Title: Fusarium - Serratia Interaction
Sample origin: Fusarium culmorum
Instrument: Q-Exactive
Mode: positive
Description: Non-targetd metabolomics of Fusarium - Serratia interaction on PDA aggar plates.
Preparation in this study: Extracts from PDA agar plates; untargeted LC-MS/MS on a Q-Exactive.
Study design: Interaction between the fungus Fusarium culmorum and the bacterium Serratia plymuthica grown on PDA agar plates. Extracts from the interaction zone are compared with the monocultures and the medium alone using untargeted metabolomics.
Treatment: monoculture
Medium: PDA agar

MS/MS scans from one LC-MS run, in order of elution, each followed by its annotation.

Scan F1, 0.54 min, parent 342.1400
[307.102,6] C12H19O9+ loss of H2O + NH3
[306.119,8] C12H20NO8+ loss of 2 H2O
[289.092,44] C12H17O8+ loss of 2 H2O + NH3
[271.081,39] C12H15O7+ loss of H9NO3
[253.071,13] C12H13O6+ loss of H11NO4
[241.071,10] C11H13O6+
[223.060,20] C11H11O5+
[199.060,26] C9H11O5+
[163.060,16] C6H11O5+
[162.076,11] C6H12NO4+
[145.050,100] C6H9O4+
[127.039,99] C6H7O3+
[117.055,14] C5H9O3+
[109.028,23] C6H5O2+
[99.044,32] C5H7O2+
[97.029,58] C5H5O2+
[85.029,85] C4H5O2+
[81.034,23] C5H5O+
Interpretation: C12H24NO10+; most likely C12H20O10 as [M+NH4]+. No structure assigned.

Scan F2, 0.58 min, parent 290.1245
[290.123,100] precursor
[272.113,46] C12H18NO6+ loss of H2O
[254.102,19] C12H16NO5+ loss of 2 H2O
[244.118,9] C11H18NO5+ loss of CH2O2
[226.108,3] C11H16NO4+ loss of CH2O2 + H2O
[200.044,10]
[191.039,9]
[161.028,4]
[158.997,3]
[142.086,4] C7H12NO2+
[140.071,6] C7H10NO2+
[128.071,22] C6H10NO2+
[122.060,3] C7H8NO+
[111.044,19] C6H7O2+
[97.029,4] C5H5O2+
[85.029,4] C4H5O2+
[83.049,3] C5H7O+
[82.065,5] C5H8N+
Interpretation: The ion is C12H20NO7+.

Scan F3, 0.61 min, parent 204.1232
[204.123,49] precursor
[145.050,17] C6H9O4+ loss of C3H9N
[144.102,4]
[85.029,100] C4H5O2+
Interpretation: The ion is C9H18NO4+. Class: Carboxylic acids and derivatives.

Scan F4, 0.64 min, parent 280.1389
[280.139,8] precursor
[262.128,100] C11H20NO6+ loss of H2O
[244.118,64] C11H18NO5+ loss of 2 H2O
[234.134,12] C10H20NO5+ loss of CH2O2
[221.019,12]
[216.123,58] C10H18NO4+ loss of CH2O2 + H2O
[198.112,17] C10H16NO3+ loss of CH6O4
[196.097,8] C10H14NO3+ loss of CH8O4
[160.097,11] C7H14NO3+
[143.058,5]
[130.086,12]
[127.039,7] C6H7O3+
[118.086,32] C5H12NO2+
[114.091,12] C6H12NO+
[104.107,9]
[97.028,8] C5H5O2+
[85.029,5] C4H5O2+
[84.081,6]
Interpretation: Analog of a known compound (CC(C)CC(NC(C=O)C(O)C(O)C(O)CO)C(=O)O); mass difference -14.0157, -CH2. Formula C11H21NO7, [M+H]+. Likely change: one CH2 fewer (demethylated form or lower homolog). Treat the relationship as a lead only.

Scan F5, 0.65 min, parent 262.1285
[262.128,100] precursor
[244.118,95] C11H18NO5+ loss of H2O
[244.081,7]
[234.134,8] C10H20NO5+ loss of CO
[216.123,82] C10H18NO4+ loss of CH2O2
[198.112,29] C10H16NO3+ loss of CH2O2 + H2O
[196.097,9] C10H14NO3+ loss of CH6O3
[150.092,7] C9H12NO+
[143.058,7]
[130.086,18] C6H12NO2+
[128.070,6] C6H10NO2+
[127.039,10] C6H7O3+
[118.086,27] C5H12NO2+
[104.107,8] C5H14NO+
[102.091,6] C5H12NO+
[97.029,14] C5H5O2+
[85.029,11] C4H5O2+
[84.081,13] C5H10N+
Interpretation: The ion is C11H20NO6+. Class: Carboxylic acids and derivatives.

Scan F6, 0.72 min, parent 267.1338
[267.134,100] precursor
[249.122,1] C13H17N2O3+ loss of H2O
[239.044,1]
[225.123,2] C11H17N2O3+ loss of C2H2O
[179.118,1] C10H15N2O+ loss of C3H4O3
[172.097,6] C8H14NO3+ loss of C5H5NO
[154.086,2] C8H12NO2+
[130.086,19] C6H12NO2+
[126.091,9] C7H12NO+
[122.071,4]
[110.096,2] C7H12N+
[102.091,1] C5H12NO+
[96.045,10] C5H6NO+
[86.097,2] C5H12N+
[85.065,2] C5H9O+
[84.081,25] C5H10N+
Interpretation: The ion is C13H19N2O4+. Class: Carboxylic acids and derivatives.

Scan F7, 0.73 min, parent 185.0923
[185.092,100] precursor
[167.102,1]
[167.082,11] C8H11N2O2+ loss of H2O
[157.097,34] C7H13N2O2+ loss of CO
[149.071,2] C8H9N2O+ loss of 2 H2O
[143.997,1]
[139.087,10] C7H11N2O+ loss of CH2O2
[137.071,7] C7H9N2O+ loss of CH4O2
[132.967,1]
[125.071,9] C6H9N2O+ loss of C2H4O2
[116.972,1]
[115.964,1]
[114.956,2]
[98.060,5] C5H8NO+ loss of C3H5NO2
[84.960,3]
Interpretation: The ion is C8H13N2O3+.

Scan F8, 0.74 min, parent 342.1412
[307.102,9] C12H19O9+ loss of H2O + NH3
[289.091,48] C12H17O8+ loss of 2 H2O + NH3
[271.081,45] C12H15O7+ loss of H9NO3
[253.070,11] C12H13O6+ loss of H11NO4
[241.071,9] C11H13O6+
[229.071,7] C10H13O6+
[223.060,11] C11H11O5+
[199.060,13] C9H11O5+
[163.060,12] C6H11O5+
[145.050,100] C6H9O4+
[127.039,95] C6H7O3+
[117.055,12] C5H9O3+
[109.028,19] C6H5O2+
[99.044,40] C5H7O2+
[97.028,49] C5H5O2+
[91.039,6] C3H7O3+
[85.029,60] C4H5O2+
[81.034,23] C5H5O+
Interpretation: C12H24NO10+; most likely C12H20O10 as [M+NH4]+. No structure assigned.

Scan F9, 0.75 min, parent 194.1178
[194.118,100] precursor
[159.066,2]
[148.076,6] C9H10NO+ loss of C2H6O
[145.050,4]
[135.044,50] C8H7O2+ loss of C3H9N
[127.039,4]
[113.060,2]
[107.049,3] C7H7O+ loss of C4H9NO
[99.044,3] C5H7O2+ loss of C6H9N
[97.029,2] C5H5O2+ loss of C6H11N
[86.060,13] C4H8NO+
Interpretation: The ion is C11H16NO2+.
Possible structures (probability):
isoproterenol, CC(C)NCC(O)c1ccc(O)c(O)c1 as [M+H-H2O]+: 14%
2-phenyl-2-(propan-2-ylamino)acetic acid, CC(C)NC(C(=O)O)c1ccccc1 as [M+H]+: 6%
(4-carboxyphenyl)methyl-trimethylazanium, C[N+](C)(C)Cc1ccc(C(=O)O)cc1 as [M]+: 5%
2-phenyl-2-(propylamino)acetic acid, CCCNC(C(=O)O)c1ccccc1 as [M+H]+: 4%
not listed: 71%

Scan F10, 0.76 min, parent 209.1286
[209.129,91] precursor
[150.055,4] C8H8NO2+ loss of C3H9N
[149.071,5] C8H9N2O+ loss of C3H8O
[123.092,95] C7H11N2+ loss of C4H6O2
[87.044,100] C4H7O2+
[85.029,6] C4H5O2+
Interpretation: The ion is C11H17N2O2+.
Possible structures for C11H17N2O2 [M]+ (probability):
CC(=O)OCC[n+]1ccc(N(C)C)cc1 (in silico): 13%
CN(C)c1cc[n+](CCCC(=O)O)cc1 (in silico): 3%
not listed: 84%

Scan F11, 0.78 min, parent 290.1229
[290.123,100] precursor
[272.112,28] C12H18NO6+ loss of H2O
[254.102,14] C12H16NO5+ loss of 2 H2O
[248.900,1]
[244.118,10] C11H18NO5+ loss of CH2O2
[226.107,3] C11H16NO4+ loss of CH2O2 + H2O
[208.096,3] C11H14NO3+ loss of CH6O4
[158.081,2] C7H12NO3+
[146.092,2]
[144.065,1] C6H10NO3+
[142.086,6] C7H12NO2+
[140.071,5] C7H10NO2+
[128.071,15] C6H10NO2+
[124.075,1] C7H10NO+
[111.044,2] C6H7O2+
[97.028,2] C5H5O2+
[96.081,3] C6H10N+
[82.065,3] C5H8N+
Interpretation: The ion is C12H20NO7+.

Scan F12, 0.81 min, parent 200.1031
[200.103,100] precursor
[182.092,68] C8H12N3O2+ loss of H2O
[154.098,69] C7H12N3O+ loss of CH2O2
[137.071,5] C7H9N2O+ loss of CH5NO2
[114.066,22] C4H8N3O+ loss of C4H6O2
[111.055,2]
[87.044,17] C4H7O2+
[86.071,2]
[86.060,3] C4H8NO+
Interpretation: C8H14N3O3+; most likely C8H13N3O3 as [M+H]+. No structure assigned. Class: Carboxylic acids and derivatives.
Possible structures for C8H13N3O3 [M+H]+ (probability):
4-(2-imino-3-methyl-5-oxoimidazolidin-1-yl)butanoic acid, CN1CC(=O)N(CCCC(=O)O)C1=N: 20%
CN1CC(=O)NC1=NCCCC(=O)O (in silico): 3%
not listed: 77%

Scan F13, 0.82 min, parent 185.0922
[185.092,100] precursor
[167.081,11] C8H11N2O2+ loss of H2O
[157.097,31] C7H13N2O2+ loss of CO
[149.071,3] C8H9N2O+ loss of 2 H2O
[143.997,2]
[139.087,10] C7H11N2O+ loss of CH2O2
[137.071,7] C7H9N2O+ loss of CH4O2
[132.967,2]
[125.071,9] C6H9N2O+ loss of C2H4O2
[121.076,1]
[116.972,2]
[115.964,1]
[114.956,2]
[107.060,1]
[102.970,1]
[98.060,4] C5H8NO+ loss of C3H5NO2
[84.960,7]
Interpretation: The ion is C8H13N2O3+.

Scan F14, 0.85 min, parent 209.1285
[209.128,100] precursor
[150.055,21] C8H8NO2+ loss of C3H9N
[123.092,74] C7H11N2+ loss of C4H6O2
[109.076,6] C6H9N2+
[101.060,6] C5H9O2+
[87.044,90] C4H7O2+
[85.029,6] C4H5O2+
[84.960,7]
Interpretation: The ion is C11H17N2O2+.
Possible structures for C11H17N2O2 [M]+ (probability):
CC(=O)OCC[n+]1ccc(N(C)C)cc1 (in silico): 13%
CN(C)c1cc[n+](CCCC(=O)O)cc1 (in silico): 3%
not listed: 84%

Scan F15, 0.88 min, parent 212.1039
[212.104,79] precursor
[195.076,100] C9H11N2O3+ loss of NH3
[184.108,7] C8H14N3O2+ loss of CO
[166.098,33] C8H12N3O+ loss of CH2O2
[153.066,12] C7H9N2O2+ loss of C2H5NO
[125.071,31] C6H9N2O+ loss of C3H5NO2
Interpretation: C9H14N3O3+; most likely C9H13N3O3 as [M+H]+. No structure assigned. Class: Carboxylic acids and derivatives.

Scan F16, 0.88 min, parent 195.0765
[195.076,63] precursor
[171.076,3]
[153.066,21] C7H9N2O2+ loss of C2H2O
[125.071,100] C6H9N2O+ loss of C3H2O2
[109.076,4] C6H9N2+ loss of C3H2O3
[87.044,4] C4H7O2+
Interpretation: The ion is C9H11N2O3+.

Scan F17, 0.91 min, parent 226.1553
[226.155,58] precursor
[209.129,100] C11H17N2O2+ loss of NH3
[208.096,4]
[181.134,6] C10H17N2O+ loss of CH3NO
[166.098,5] C8H12N3O+ loss of C3H8O
[163.060,28]
[145.050,18]
[127.039,10]
[125.071,16] C6H9N2O+
[85.029,22] C4H5O2+
[84.081,7] C5H10N+
Interpretation: Tentative composition C11H20N3O2+. Class: Carboxylic acids and derivatives.
Possible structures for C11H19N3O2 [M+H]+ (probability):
NCCCCC1NC(=O)C2CCCN2C1=O: 24%
not listed: 76%

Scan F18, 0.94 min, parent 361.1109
[361.111,100] precursor
[343.100,10] C13H20NaO9+ loss of H2O
[329.084,28] C12H18NaO9+ loss of CH4O
[217.069,2] C7H14NaO6+
[203.053,6] C6H12NaO6+
[199.058,5] C7H12NaO5+
[185.042,3] C6H10NaO5+
[181.047,2] C7H10NaO4+
[167.032,2] C6H8NaO4+
Interpretation: C13H22NaO10+; most likely C13H22O10 as [M+Na]+. No structure assigned.

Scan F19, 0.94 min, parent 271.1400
[271.140,100] precursor
[253.130,13] C11H17N4O3+ loss of H2O
[253.069,2]
[229.130,30] C9H17N4O3+ loss of C2H2O
[225.135,2]
[212.103,2] C9H14N3O3+ loss of C2H5NO
[211.119,3] C9H15N4O2+ loss of C2H4O2
[184.108,4] C8H14N3O2+ loss of C3H5NO2
[181.133,3] C10H17N2O+ loss of CH2N2O3
[168.113,4] C8H14N3O+
[166.098,55] C8H12N3O+
[158.081,7] C7H12NO3+
[139.087,3] C7H11N2O+
[138.103,3] C7H12N3+
[116.071,10] C5H10NO2+
[114.066,14] C4H8N3O+
[112.076,2] C6H10NO+
[81.034,2]
Interpretation: C11H19N4O4+; most likely C11H18N4O4 as [M+H]+. No structure assigned. Class: Carboxylic acids and derivatives.
Possible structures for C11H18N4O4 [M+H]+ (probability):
CC(=O)NC(CCCN=C1NC(=O)C(C)N1)C(=O)O (in silico): 20%
not listed: 80%

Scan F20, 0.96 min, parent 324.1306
[289.092,4] C12H17O8+ loss of H2O + NH3
[271.081,17] C12H15O7+ loss of 2 H2O + NH3
[163.061,7] C6H11O5+
[145.050,34] C6H9O4+
[127.039,100] C6H7O3+
[109.029,5] C6H5O2+
[99.044,37] C5H7O2+
[97.028,14] C5H5O2+
[91.039,4] C3H7O3+
[85.029,34] C4H5O2+
[81.034,9] C5H5O+
Interpretation: C12H22NO9+; most likely C12H18O9 as [M+NH4]+. No structure assigned.

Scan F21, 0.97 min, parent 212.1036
[212.104,50] precursor
[195.076,100] C9H11N2O3+ loss of NH3
[184.108,3]
[166.098,23] C8H12N3O+ loss of CH2O2
[153.066,12] C7H9N2O2+ loss of C2H5NO
[125.071,31] C6H9N2O+ loss of C3H5NO2
Interpretation: C9H14N3O3+; most likely C9H13N3O3 as [M+H]+. No structure assigned. Class: Carboxylic acids and derivatives.

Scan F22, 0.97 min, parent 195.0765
[195.076,66] precursor
[153.066,22] C7H9N2O2+ loss of C2H2O
[125.071,100] C6H9N2O+ loss of C3H2O2
Interpretation: The ion is C9H11N2O3+.

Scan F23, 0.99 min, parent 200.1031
[200.103,100] precursor
[182.093,39] C8H12N3O2+ loss of H2O
[154.097,20] C7H12N3O+ loss of CH2O2
[146.961,2]
[128.951,4]
[114.066,60] C4H8N3O+ loss of C4H6O2
[87.044,12] C4H7O2+
[86.071,4] C3H8N3+
[86.060,3] C4H8NO+
Interpretation: C8H14N3O3+; most likely C8H13N3O3 as [M+H]+. No structure assigned. Class: Carboxylic acids and derivatives.
Possible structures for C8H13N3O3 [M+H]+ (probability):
4-(2-imino-3-methyl-5-oxoimidazolidin-1-yl)butanoic acid, CN1CC(=O)N(CCCC(=O)O)C1=N: 41%
CN1CC(=O)NC1=NCCCC(=O)O (in silico): 5%
not listed: 54%

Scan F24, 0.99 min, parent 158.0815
[158.081,31] precursor
[141.091,4]
[140.071,8] C7H10NO2+ loss of H2O
[129.979,6]
[125.003,6]
[116.090,20]
[116.071,97] C5H10NO2+ loss of C2H2O
[115.087,9]
[112.087,9]
[112.076,19] C6H10NO+ loss of CH2O2
[111.968,16]
[106.992,3]
[102.055,13] C4H8NO2+ loss of C3H4O
[99.044,5] C5H7O2+ loss of C2H5NO
[98.060,100] C5H8NO+ loss of C2H4O2
[88.952,3]
[83.049,5] C5H7O+ loss of C2H5NO2
Interpretation: The ion is C7H12NO3+.
Possible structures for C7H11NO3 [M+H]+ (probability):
N-acetylproline, CC(=O)N1CCCC1C(=O)O: 13%
1-acetylpyrrolidine-3-carboxylic acid, CC(=O)N1CCC(C(=O)O)C1: 5%
not listed: 82%

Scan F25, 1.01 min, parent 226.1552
[226.155,61] precursor
[209.129,100] C11H17N2O2+ loss of NH3
[181.133,5] C10H17N2O+ loss of CH3NO
[166.098,4] C8H12N3O+ loss of C3H8O
[163.060,14]
[145.050,9]
[127.039,5]
[125.071,17] C6H9N2O+
[85.029,12] C4H5O2+
[84.081,6] C5H10N+
Interpretation: Tentative composition C11H20N3O2+. Class: Carboxylic acids and derivatives.
Possible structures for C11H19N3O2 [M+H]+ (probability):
NCCCCC1NC(=O)C2CCCN2C1=O: 24%
not listed: 76%

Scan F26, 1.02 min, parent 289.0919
[289.091,100] precursor
[271.079,13]
[261.075,6]
[257.063,15]
[253.072,4] C12H13O6+ loss of 2 H2O
[237.907,4]
[223.060,14] C11H11O5+ loss of CH6O3
[166.089,3]
[145.050,5] C6H9O4+
[127.039,28] C6H7O3+
[115.087,4]
[109.029,7] C6H5O2+
[99.044,28] C5H7O2+
[97.028,14] C5H5O2+
[95.049,5] C6H7O+
[90.977,4]
[85.028,17] C4H5O2+
[81.034,15] C5H5O+
Interpretation: Formula only (level 4): C12H16O8, [M+H]+.

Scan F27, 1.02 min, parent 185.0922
[185.092,100] precursor
[167.082,10] C8H11N2O2+ loss of H2O
[157.097,35] C7H13N2O2+ loss of CO
[149.071,2] C8H9N2O+ loss of 2 H2O
[143.997,1]
[139.087,11] C7H11N2O+ loss of CH2O2
[137.071,6] C7H9N2O+ loss of CH4O2
[125.071,7] C6H9N2O+ loss of C2H4O2
[114.956,1]
[98.060,4] C5H8NO+ loss of C3H5NO2
[84.960,5]
Interpretation: The ion is C8H13N2O3+.

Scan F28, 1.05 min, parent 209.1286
[209.129,100] precursor
[125.071,5] C6H9N2O+ loss of C5H8O
[123.092,93] C7H11N2+ loss of C4H6O2
[87.044,97] C4H7O2+
Interpretation: The ion is C11H17N2O2+.

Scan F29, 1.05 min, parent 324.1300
[271.081,16] C12H15O7+ loss of 2 H2O + NH3
[163.060,7] C6H11O5+
[145.050,33] C6H9O4+
[127.039,100] C6H7O3+
[99.044,33] C5H7O2+
[97.028,13] C5H5O2+
[85.029,30] C4H5O2+
[81.034,14] C5H5O+
Interpretation: C12H22NO9+; most likely C12H18O9 as [M+NH4]+. No structure assigned.
